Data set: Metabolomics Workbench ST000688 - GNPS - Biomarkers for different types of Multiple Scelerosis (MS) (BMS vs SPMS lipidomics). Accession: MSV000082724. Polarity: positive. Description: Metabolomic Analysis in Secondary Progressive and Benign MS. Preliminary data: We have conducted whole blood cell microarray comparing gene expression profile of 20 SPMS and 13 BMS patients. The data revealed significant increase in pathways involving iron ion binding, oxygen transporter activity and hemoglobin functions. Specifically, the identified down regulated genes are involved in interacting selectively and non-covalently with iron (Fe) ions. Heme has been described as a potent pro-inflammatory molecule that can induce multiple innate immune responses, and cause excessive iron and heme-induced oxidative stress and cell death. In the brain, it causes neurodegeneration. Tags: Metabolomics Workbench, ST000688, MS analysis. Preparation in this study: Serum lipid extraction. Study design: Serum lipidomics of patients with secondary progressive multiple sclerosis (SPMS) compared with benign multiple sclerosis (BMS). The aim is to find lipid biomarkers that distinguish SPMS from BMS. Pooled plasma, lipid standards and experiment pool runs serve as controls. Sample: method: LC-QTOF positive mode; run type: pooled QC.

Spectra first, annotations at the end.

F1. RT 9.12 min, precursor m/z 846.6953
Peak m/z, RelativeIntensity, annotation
846.6946, 100, precursor
829.7363, 5, 
811.7219, 3, 
811.6847, 1, 
787.5571, 2, 
787.4169, 1, 
786.5221, 1, 
759.5733, 2, 
617.5159, 1, 
590.5067, 1, 
590.4724, 1, 
573.4869, 2, 
559.4581, 1, 
551.4890, 1, 
549.4918, 1, 
261.2235, 1, 
221.0458, 1, 
184.0727, 10, C5H15NO4P+
F2. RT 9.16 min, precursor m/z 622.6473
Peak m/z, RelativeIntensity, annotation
622.6521, 100, precursor
605.6189, 5, C41H81O2+ (loss of NH3)
605.5921, 3, 
604.6832, 2, 
604.6401, 34, C41H82NO+ (loss of H2O)
587.5881, 3, 
354.3721, 7, C23H48NO+
340.2894, 2, 
337.2818, 2, 
321.2870, 2, 
286.3138, 7, 
286.2238, 4, 
285.2241, 1, 
282.3116, 3, 
268.2994, 27, C18H38N+
267.2180, 3, 
254.2845, 6, C17H36N+
171.1174, 1, 
F3. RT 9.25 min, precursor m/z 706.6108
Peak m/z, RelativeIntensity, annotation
706.6079, 42, precursor
671.5742, 18, C47H75O2+ (loss of H2O + NH3)
369.3510, 100, C27H45+
367.3338, 7, C27H43+
303.2305, 4, 
259.2399, 2, 
243.2094, 2, 
233.2281, 2, 
184.0724, 7, 
161.1325, 3, 
149.1329, 2, 
F4. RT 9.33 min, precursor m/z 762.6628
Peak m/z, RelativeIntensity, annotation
762.6625, 100, precursor
745.6367, 8, C47H85O6+ (loss of NH3)
727.6236, 2, C47H83O5+ (loss of H2O + NH3)
680.6232, 4, 
601.5206, 14, C39H69O4+
575.5046, 10, C37H67O4+
573.4881, 11, C37H65O4+
547.4733, 3, C35H63O4+
545.4574, 11, C35H61O4+
519.4415, 2, C33H59O4+
517.4261, 10, C33H57O4+
491.4103, 6, C31H55O4+
489.3948, 15, C31H53O4+
467.4104, 15, C29H55O4+
465.3949, 29, C29H53O4+
463.3790, 16, C29H51O4+
261.2217, 2, C18H29O+
184.0731, 3, 
F5. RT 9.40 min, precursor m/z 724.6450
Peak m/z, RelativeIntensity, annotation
724.6453, 100, precursor
706.7078, 19, 
591.5380, 5, 
577.5172, 5, C37H69O4+
563.5058, 4, C36H67O4+
537.4937, 4, 
535.4698, 5, C34H63O4+
523.4730, 9, C33H63O4+
507.4405, 4, C32H59O4+
495.4459, 3, 
479.4117, 7, C30H55O4+
467.4099, 12, C29H55O4+
465.3911, 5, C29H53O4+
453.3916, 5, C28H53O4+
451.3779, 22, C28H51O4+
439.3790, 4, C27H51O4+
437.3601, 5, C27H49O4+
425.3635, 17, C26H49O4+
F6. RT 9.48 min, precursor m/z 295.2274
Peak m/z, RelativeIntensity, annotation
295.2276, 27, precursor
277.2152, 100, C18H29O2+ (loss of H2O)
241.1930, 6, 
235.1694, 5, C15H23O2+ (loss of C3H8O)
179.1421, 43, C12H19O+
161.1312, 8, C12H17+
151.1104, 11, 
149.1321, 7, C11H17+
135.1157, 11, C10H15+
133.1035, 5, 
121.1000, 12, C9H13+
107.0841, 5, 
99.0787, 8, 
95.0497, 6, 
93.0712, 6, 
91.0550, 7, C7H7+
81.0698, 5, C6H9+
79.0543, 7, C6H7+
F7. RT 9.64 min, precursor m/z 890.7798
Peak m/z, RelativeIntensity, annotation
890.7799, 100, precursor
873.7567, 17, C55H101O7+ (loss of NH3)
873.7007, 13, 
855.7438, 8, C55H99O6+ (loss of H2O + NH3)
645.4880, 7, 
623.5015, 10, 
617.5139, 33, C39H69O5+
603.5357, 19, C39H71O4+
599.5020, 6, 
595.4709, 8, 
593.5135, 10, C37H69O5+
591.4991, 49, C37H67O5+
589.4814, 9, C37H65O5+
577.5198, 15, C37H69O4+
575.5041, 18, C37H67O4+
571.4713, 22, 
569.4575, 22, 
545.4565, 23, C35H61O4+
F8. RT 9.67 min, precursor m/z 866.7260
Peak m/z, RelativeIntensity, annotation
866.7230, 100, precursor
849.6977, 11, C55H93O6+ (loss of NH3)
623.5035, 1, C41H67O4+
621.4882, 3, C41H65O4+
601.5194, 1, C39H69O4+
599.5032, 6, C39H67O4+
597.4860, 2, C39H65O4+
595.4713, 5, C39H63O4+
593.5135, 3, C37H69O5+
593.4580, 2, C39H61O4+
573.4867, 6, C37H65O4+
571.4725, 7, C37H63O4+
569.4568, 7, C37H61O4+
567.4402, 1, C37H59O4+
551.5038, 1, C35H67O4+
547.4725, 13, C35H63O4+
545.4562, 7, C35H61O4+
337.2744, 1, C21H37O3+
F9. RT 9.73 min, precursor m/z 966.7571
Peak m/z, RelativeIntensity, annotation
966.7568, 100, precursor
949.7324, 5, C63H97O6+ (loss of NH3)
931.7725, 2, 
905.5991, 1, 
897.7473, 7, 
897.6966, 16, C59H93O6+ (loss of C4H7N)
848.6891, 2, C58H90NO3+
695.5011, 1, C47H67O4+
671.5059, 1, C45H67O4+
647.5035, 6, C43H67O4+
645.4819, 2, 
621.4875, 18, C41H65O4+
603.5397, 1, 
361.2755, 1, 
311.2571, 1, C19H35O3+
287.2333, 1, 
269.2248, 1, C20H29+
201.1617, 1, 
F10. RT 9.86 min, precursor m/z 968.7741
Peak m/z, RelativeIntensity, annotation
968.7700, 100, precursor
951.7428, 4, C63H99O6+ (loss of NH3)
671.5035, 3, C45H67O4+
669.4868, 1, C45H65O4+
649.5179, 5, C43H69O4+
647.5037, 12, C43H67O4+
625.5159, 1, 
623.5023, 15, C41H67O4+
621.4877, 2, C41H65O4+
597.4851, 1, C39H65O4+
573.4902, 1, 
385.2731, 1, C25H37O3+
339.2892, 1, C21H39O3+
337.2721, 3, C21H37O3+
311.2375, 1, C22H31O+
287.2344, 1, 
269.2260, 1, C20H29+
203.1770, 1, 
F11. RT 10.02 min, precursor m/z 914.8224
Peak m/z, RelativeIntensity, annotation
903.7321, 12, 
897.7524, 19, 
879.7510, 2, 
615.4982, 5, C39H67O5+
610.5914, 2, 
605.5478, 4, C39H73O4+
603.5336, 100, C39H71O4+
601.5175, 5, C39H69O4+
577.5195, 3, 
88.1125, 4, 
F12. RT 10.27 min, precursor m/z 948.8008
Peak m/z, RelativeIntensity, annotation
948.8044, 100, precursor
945.7402, 1, 
931.7787, 12, C61H103O6+ (loss of NH3)
913.7666, 1, 
675.5373, 3, C45H71O4+
651.5364, 7, C43H71O4+
649.5217, 20, C43H69O4+
629.5504, 1, 
627.5364, 8, C41H71O4+
625.5207, 3, C41H69O4+
603.5364, 34, C39H71O4+
601.5211, 28, 
599.5045, 1, C39H67O4+
575.5021, 2, C37H67O4+
339.2904, 3, C21H39O3+
313.2526, 2, C22H33O+
311.2380, 2, C22H31O+
265.2531, 1, 
F13. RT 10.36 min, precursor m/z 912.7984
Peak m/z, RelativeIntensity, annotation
912.8036, 100, precursor
895.7757, 13, C58H103O6+ (loss of NH3)
894.8650, 7, 
877.7639, 2, C58H101O5+ (loss of H2O + NH3)
854.7303, 3, C55H98O6+•
639.5312, 2, C42H71O4+
632.6335, 5, C42H82NO2+
630.6190, 2, C42H80NO2+
627.5344, 4, C41H71O4+
625.5201, 4, C41H69O4+
617.5508, 3, C40H73O4+
615.5347, 22, C40H71O4+
613.5192, 11, C40H69O4+
603.5326, 2, C39H71O4+
601.5190, 6, C39H69O4+
599.5043, 11, C39H67O4+
589.5202, 8, C38H69O4+
587.5011, 2, C38H67O4+
F14. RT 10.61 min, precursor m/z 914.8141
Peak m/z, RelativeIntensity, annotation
914.8198, 100, precursor
897.7900, 8, C58H105O6+ (loss of NH3)
896.8818, 41, 
641.5505, 4, C42H73O4+
634.6518, 5, C42H84NO2+
632.6348, 4, C42H82NO2+
629.5516, 8, C41H73O4+
627.5337, 6, C41H71O4+
617.5490, 8, C40H73O4+
615.5341, 14, C40H71O4+
614.6243, 8, C42H80NO+
605.5497, 22, C39H73O4+
603.5356, 39, C39H71O4+
601.5210, 29, C39H69O4+
591.5350, 8, C38H71O4+
577.5173, 5, C37H69O4+
265.2529, 5, C18H33O+
264.2681, 4, C18H34N+
F15. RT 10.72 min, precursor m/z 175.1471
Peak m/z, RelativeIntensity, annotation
175.1479, 100, precursor
147.1173, 9, C11H15+ (loss of C2H4)
145.1008, 3, C11H13+ (loss of C2H6)
133.1011, 24, C10H13+ (loss of C3H6)
131.0853, 5, C10H11+ (loss of C3H8)
119.0854, 35, C9H11+ (loss of C4H8)
117.0706, 7, C9H9+ (loss of C4H10)
115.0548, 5, 
107.0861, 3, C8H11+ (loss of C5H8)
105.0706, 19, C8H9+ (loss of C5H10)
95.0868, 6, 
93.0714, 4, 
91.0547, 15, C7H7+ (loss of C6H12)
81.0711, 7, 
79.0539, 8, C6H7+ (loss of C7H12)
77.0397, 4, 
67.0561, 4, 
55.0559, 3, 
F16. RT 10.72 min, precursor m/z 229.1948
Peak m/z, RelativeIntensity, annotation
229.1949, 100, precursor
201.1660, 3, 
187.1465, 6, 
173.1326, 10, C13H17+ (loss of C4H8)
159.1163, 8, C12H15+ (loss of C5H10)
149.1336, 4, 
147.1171, 14, C11H15+ (loss of C6H10)
145.1004, 11, C11H13+ (loss of C6H12)
135.1183, 8, 
133.1015, 11, C10H13+ (loss of C7H12)
131.0853, 12, C10H11+ (loss of C7H14)
121.1003, 4, C9H13+
119.0864, 7, C9H11+
117.0713, 4, 
105.0692, 9, C8H9+
95.0860, 6, C7H11+
91.0561, 5, 
81.0709, 5, C6H9+
F17. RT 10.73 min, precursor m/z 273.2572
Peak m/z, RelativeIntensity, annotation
273.2582, 100, precursor
217.1951, 8, C16H25+ (loss of C4H8)
203.1808, 8, 
189.1624, 11, C14H21+ (loss of C6H12)
177.1656, 7, 
175.1471, 5, C13H19+ (loss of C7H14)
161.1326, 15, C12H17+
147.1164, 9, C11H15+
135.1174, 7, C10H15+
133.1009, 15, C10H13+
121.1029, 6, 
119.0862, 11, C9H11+
109.1013, 4, C8H13+
105.0731, 3, 
95.0886, 7, 
91.0550, 3, C7H7+
81.0719, 7, 
67.0569, 3, 
F18. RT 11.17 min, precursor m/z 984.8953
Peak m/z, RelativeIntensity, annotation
984.9005, 100, precursor
967.8734, 9, C63H115O6+ (loss of NH3)
951.8419, 1, 
949.8682, 1, 
711.6323, 1, 
689.6461, 6, C45H85O4+
687.6310, 26, C45H83O4+
685.6155, 7, C45H81O4+
661.6137, 1, C43H81O4+
627.5355, 1, 
603.5381, 1, 
601.5211, 1, C39H69O4+
599.5059, 19, C39H67O4+
425.4008, 1, 
263.2357, 1, 
261.2206, 1, 
F19. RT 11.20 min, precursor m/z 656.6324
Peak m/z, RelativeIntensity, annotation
639.4287, 4, 
621.4221, 4, 
591.3739, 6, 
579.3501, 5, 
579.3307, 4, 
549.2863, 5, 
495.4333, 5, 
439.3791, 7, 
370.3597, 8, 
369.3517, 100, C27H45+
327.0539, 6, 
309.0457, 6, 
288.2650, 8, 
287.2559, 11, 
281.0182, 4, 
203.1767, 4, 
175.1508, 3, 
161.1324, 4, C12H17+
F20. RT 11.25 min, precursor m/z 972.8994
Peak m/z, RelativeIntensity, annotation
972.8977, 100, precursor
955.8761, 3, 
937.8571, 1, C62H113O5+ (loss of H2O + NH3)
914.8275, 2, C59H110O6+•
701.6450, 2, C46H85O4+
699.6309, 4, C46H83O4+
687.6304, 1, C45H83O4+
677.6459, 2, C44H85O4+
675.6301, 16, C44H83O4+
673.6140, 18, C44H81O4+
672.6060, 1, 
671.5991, 2, C44H79O4+
649.6080, 1, C42H81O4+
603.5365, 4, C39H71O4+
601.5183, 13, C39H69O4+
577.5141, 1, 
575.5015, 2, C37H67O4+
573.4868, 2, C37H65O4+
F21. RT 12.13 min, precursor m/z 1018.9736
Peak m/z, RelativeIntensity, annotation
1018.9746, 100, precursor
1001.9416, 1, 
745.7057, 3, C49H93O4+
719.6902, 22, C47H91O4+
717.6752, 9, C47H89O4+
691.6643, 1, 
689.6436, 7, C45H85O4+
661.6125, 24, C43H81O4+
633.5817, 7, C41H77O4+
605.5499, 9, C39H73O4+
577.5162, 2, C37H69O4+

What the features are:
F1 (846.6953): Fragments are those of a phosphatidylcholine. Mass fits PC 40:0, C48H96NO8P, as [M+H]+.
F2 (622.6473): C41H84NO2+; most likely C41H83NO2 as [M+H]+. No structure assigned. Likely class: Fatty Acyls.
Candidates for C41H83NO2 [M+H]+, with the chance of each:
  0.19 CCCCCCCCCCCCCCCCCCCCCCC(=O)NC(C)C(O)CCCCCCCCCCCCCCC (in silico)
  0.81 other
F3 (706.6108): Lipid CE 20:4;O (C47H76O3, [M+NH4]+); chains and positions are not fixed.
F4 (762.6628): Lipid: TG 44:3 (C47H84O6, [M+NH4]+).
F5 (724.6450): The ion is C44H86NO6+.
F6 (295.2274): C18H30O3, [M+H]+: FA 18:3;O or an isomer (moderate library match). The places of the oxygens and of any double bond are not determined.
F7 (890.7798): C55H104NO7+; most likely C55H100O7 as [M+NH4]+. No structure assigned.
F8 (866.7260): triacylglycerol; TG 52:7; C55H92O6; [M+NH4]+.
F9 (966.7571): Level 3: TG 60:13 | C63H96O6 | [M+NH4]+.
F10 (968.7741): [M+NH4]+ of TG 60:12, C63H98O6 (rule-based lipid annotation).
F11 (914.8224): C58H108NO6+; most likely C58H104O6 as [M+NH4]+. No structure assigned.
F12 (948.8008): The ion is C61H106NO6+.
F13 (912.7984): The ion is C58H106NO6+. Likely class: Glycerolipids.
F14 (914.8141): Level 3: TG 55:4 | C58H104O6 | [M+NH4]+.
F15 (175.1471): The ion is C13H19+.
F16 (229.1948): The ion is C17H25+.
F17 (273.2572): The ion is C20H33+.
F18 (984.8953): Level 3: TG 60:4 | C63H114O6 | [M+NH4]+.
F19 (656.6324): Level 3: CE 17:0 | C44H78O2 | [M+NH4]+.
F20 (972.8994): Lipid: TG 59:3 (C62H114O6, [M+NH4]+).
F21 (1018.9736): Level 3: TG 62:1 | C65H124O6 | [M+NH4]+.
